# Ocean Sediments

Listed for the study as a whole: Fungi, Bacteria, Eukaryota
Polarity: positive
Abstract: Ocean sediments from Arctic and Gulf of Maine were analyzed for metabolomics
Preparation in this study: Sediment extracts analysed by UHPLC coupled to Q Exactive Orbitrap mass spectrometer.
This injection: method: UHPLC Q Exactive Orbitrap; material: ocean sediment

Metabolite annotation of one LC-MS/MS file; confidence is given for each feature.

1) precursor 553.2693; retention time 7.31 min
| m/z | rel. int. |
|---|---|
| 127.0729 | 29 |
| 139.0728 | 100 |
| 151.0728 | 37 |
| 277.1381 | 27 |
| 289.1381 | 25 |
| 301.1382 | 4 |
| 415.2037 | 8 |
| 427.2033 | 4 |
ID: Unknown.

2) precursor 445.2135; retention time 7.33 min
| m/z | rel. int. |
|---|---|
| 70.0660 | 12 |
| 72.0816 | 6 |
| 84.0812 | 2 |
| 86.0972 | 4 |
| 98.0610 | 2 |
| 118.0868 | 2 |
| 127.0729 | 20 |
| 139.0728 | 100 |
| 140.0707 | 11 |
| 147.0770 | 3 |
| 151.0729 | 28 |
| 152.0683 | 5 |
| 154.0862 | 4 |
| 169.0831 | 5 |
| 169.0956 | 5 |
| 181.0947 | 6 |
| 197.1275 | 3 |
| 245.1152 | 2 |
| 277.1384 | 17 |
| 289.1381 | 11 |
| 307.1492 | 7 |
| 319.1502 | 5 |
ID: Unknown.

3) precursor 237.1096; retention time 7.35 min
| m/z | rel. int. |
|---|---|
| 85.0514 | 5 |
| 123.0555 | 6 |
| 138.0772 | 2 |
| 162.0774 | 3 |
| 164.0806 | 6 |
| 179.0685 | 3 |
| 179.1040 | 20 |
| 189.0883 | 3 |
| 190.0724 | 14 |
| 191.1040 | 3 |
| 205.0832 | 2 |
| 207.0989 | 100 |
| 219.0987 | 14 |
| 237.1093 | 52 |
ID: Ion C9H13N6O2+; neutral C9H12N6O2, RDBE 7; structure open.
Peak assignments: 123.0555 C6H7N2O+ loss of C3H6N4O; 179.1040 C7H11N6+ loss of C2H2O2; 190.0724 C8H8N5O+ loss of CH5NO; 207.0989 C8H11N6O+ loss of CH2O; 219.0987 C9H11N6O+ loss of H2O; 237.1093 precursor

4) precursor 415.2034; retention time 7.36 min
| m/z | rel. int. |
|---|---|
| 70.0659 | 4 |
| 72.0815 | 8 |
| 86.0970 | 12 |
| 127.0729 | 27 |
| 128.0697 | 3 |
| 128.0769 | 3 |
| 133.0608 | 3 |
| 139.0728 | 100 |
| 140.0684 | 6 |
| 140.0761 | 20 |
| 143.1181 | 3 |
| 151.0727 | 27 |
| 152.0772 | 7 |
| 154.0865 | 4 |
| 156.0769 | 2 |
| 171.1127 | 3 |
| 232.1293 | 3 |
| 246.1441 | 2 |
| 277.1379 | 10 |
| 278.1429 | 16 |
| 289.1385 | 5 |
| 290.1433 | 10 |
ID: Unknown.

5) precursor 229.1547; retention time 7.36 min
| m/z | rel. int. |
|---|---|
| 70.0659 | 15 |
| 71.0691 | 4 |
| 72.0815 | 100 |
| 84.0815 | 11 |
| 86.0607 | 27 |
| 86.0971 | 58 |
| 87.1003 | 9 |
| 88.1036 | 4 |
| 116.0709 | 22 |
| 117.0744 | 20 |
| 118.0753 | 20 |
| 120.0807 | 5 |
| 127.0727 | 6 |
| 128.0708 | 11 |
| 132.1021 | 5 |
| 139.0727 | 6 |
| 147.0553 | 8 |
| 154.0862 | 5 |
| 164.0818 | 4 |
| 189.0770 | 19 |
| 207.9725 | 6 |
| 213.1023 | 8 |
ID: Ion C11H21N2O3+, likely [M+H]+ of C11H20N2O3; structure open. Likely class: Carboxylic acids and derivatives. Estimated probability 0.94.
Peak assignments: 70.0659 C4H8N+ loss of C7H13NO3; 72.0815 C4H10N+ loss of C7H11NO3; 84.0815 C5H10N+ loss of C6H11NO3; 86.0607 C4H8NO+ loss of C7H13NO2; 86.0971 C5H12N+ loss of C6H9NO3; 116.0709 C5H10NO2+ loss of C6H11NO; 128.0708 C6H10NO2+ loss of C5H11NO; 132.1021 C6H14NO2+ loss of C5H7NO; 154.0862 C8H12NO2+ loss of C3H9NO
